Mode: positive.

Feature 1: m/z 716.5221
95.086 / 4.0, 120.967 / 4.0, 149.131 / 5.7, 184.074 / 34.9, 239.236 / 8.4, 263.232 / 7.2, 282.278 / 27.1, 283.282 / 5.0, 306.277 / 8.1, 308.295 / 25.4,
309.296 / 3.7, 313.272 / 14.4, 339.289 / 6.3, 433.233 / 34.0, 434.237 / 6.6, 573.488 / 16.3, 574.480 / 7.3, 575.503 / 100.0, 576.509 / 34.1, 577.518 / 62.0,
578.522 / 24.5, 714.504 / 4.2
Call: The ion is C39H75NO8P+. (p = 0.98). tR 582 s.
Annotated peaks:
- 239.236 C16H31O+
- 282.278 C18H36NO+
- 306.277 C20H36NO+
- 308.295 C20H38NO+
- 313.272 C19H37O3+
- 339.289 C21H39O3+
- 433.233 C21H38O7P+
- 573.488 C37H65O4+
- 575.503 C37H67O4+
- 577.518 C37H69O4+

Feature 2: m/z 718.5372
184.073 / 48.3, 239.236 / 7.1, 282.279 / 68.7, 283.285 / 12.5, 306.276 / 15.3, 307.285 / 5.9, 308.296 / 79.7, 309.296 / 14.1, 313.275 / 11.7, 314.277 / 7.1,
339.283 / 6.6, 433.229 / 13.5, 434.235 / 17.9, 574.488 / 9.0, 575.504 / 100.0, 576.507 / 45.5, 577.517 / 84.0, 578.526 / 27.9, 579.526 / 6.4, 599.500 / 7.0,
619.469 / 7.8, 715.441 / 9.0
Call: The ion is C39H77NO8P+. (p = 0.96). tR 600 s.
Annotated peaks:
- 239.236 C16H31O+
- 282.279 C18H36NO+
- 308.296 C20H38NO+
- 313.275 C19H37O3+
- 575.504 C37H67O4+
- 577.517 C37H69O4+
- 578.526 C33H73NO4P+
- 619.469 C34H68O7P+

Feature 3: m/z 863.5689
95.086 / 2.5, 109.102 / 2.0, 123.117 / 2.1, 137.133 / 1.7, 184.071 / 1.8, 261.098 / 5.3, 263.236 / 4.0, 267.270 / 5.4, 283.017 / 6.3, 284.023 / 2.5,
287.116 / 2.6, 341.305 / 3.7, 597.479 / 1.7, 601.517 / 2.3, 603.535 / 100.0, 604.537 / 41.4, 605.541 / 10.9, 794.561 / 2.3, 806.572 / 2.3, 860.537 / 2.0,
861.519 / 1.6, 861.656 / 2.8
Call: C45H84O13P+; most likely C45H83O13P as [M+H]+. No structure assigned. Class: Glycerophospholipids. (p = 0.96). tR 608 s.
Annotated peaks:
- 261.098 C11H17O7+
- 263.236 C18H31O+
- 267.270 C18H35O+
- 283.017 C15H8O4P+
- 603.535 C39H71O4+

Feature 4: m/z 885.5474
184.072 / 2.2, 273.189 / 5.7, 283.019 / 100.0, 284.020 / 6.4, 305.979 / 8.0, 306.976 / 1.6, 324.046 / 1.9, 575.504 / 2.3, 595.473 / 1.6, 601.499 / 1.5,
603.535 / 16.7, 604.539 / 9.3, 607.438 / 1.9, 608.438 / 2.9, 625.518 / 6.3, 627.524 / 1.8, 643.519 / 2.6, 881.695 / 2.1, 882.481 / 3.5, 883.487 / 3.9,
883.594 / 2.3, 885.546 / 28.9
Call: C45H83NaO13P+; most likely C45H83O13P as [M+Na]+. No structure assigned. (p = 0.93). tR 610 s.

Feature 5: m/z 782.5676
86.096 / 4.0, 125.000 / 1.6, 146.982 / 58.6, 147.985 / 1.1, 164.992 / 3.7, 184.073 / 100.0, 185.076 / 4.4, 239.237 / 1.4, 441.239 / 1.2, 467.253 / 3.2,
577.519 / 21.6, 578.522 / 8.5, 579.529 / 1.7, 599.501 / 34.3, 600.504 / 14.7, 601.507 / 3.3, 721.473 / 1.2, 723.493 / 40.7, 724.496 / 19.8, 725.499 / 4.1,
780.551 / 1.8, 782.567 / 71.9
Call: The ion is C42H82NNaO8P+. Class: Glycerophospholipids. (p = 0.97). tR 616 s.
Annotated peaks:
- 146.982 C2H5NaO4P+
- 723.493 C39H73NaO8P+
- 782.567 C42H82NNaO8P+ precursor

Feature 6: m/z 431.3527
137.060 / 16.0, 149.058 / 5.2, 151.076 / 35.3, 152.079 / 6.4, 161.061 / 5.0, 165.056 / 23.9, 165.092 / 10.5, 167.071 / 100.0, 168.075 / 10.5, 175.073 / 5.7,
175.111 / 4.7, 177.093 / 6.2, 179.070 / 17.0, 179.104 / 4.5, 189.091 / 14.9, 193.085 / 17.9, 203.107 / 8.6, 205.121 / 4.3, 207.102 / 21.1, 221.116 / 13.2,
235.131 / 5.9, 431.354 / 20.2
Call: Best ion formula, uncertain: C28H47O3+. (p = 0.72). tR 632 s.
Annotated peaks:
- 137.060 C8H9O2+
- 151.076 C9H11O2+
- 165.056 C9H9O3+
- 165.092 C10H13O2+
- 167.071 C9H11O3+
- 175.111 C12H15O+
- 179.070 C10H11O3+
- 189.091 C12H13O2+
- 193.085 C11H13O3+
- 203.107 C13H15O2+
- 205.121 C13H17O2+
- 207.102 C12H15O3+
- 221.116 C13H17O3+
- 431.354 C28H47O3+ precursor

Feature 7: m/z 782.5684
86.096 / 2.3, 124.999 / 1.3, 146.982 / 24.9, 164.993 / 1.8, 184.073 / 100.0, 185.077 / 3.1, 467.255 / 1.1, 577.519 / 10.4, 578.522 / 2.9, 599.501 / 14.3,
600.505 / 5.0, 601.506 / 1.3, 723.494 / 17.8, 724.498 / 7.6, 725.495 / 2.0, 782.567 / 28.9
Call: The ion is C42H82NNaO8P+. Class: Glycerophospholipids. (p = 0.97). tR 646 s.
Annotated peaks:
- 146.982 C2H5NaO4P+
- 723.494 C39H73NaO8P+
- 782.567 C42H82NNaO8P+ precursor

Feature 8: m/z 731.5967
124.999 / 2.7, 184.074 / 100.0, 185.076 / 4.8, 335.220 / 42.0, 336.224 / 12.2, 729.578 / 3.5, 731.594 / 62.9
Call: Unassigned. tR 672 s.

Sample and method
MS platform: maXis
Sample: run type: blank; method: C18 RP-UHPLC, positive mode, maXis Impact
Study: GFOP - Food - Plate20 fruit/veg
Keywords: Global FoodOmics, GFOP, food, fruit, vegetable, metabolome
Accession: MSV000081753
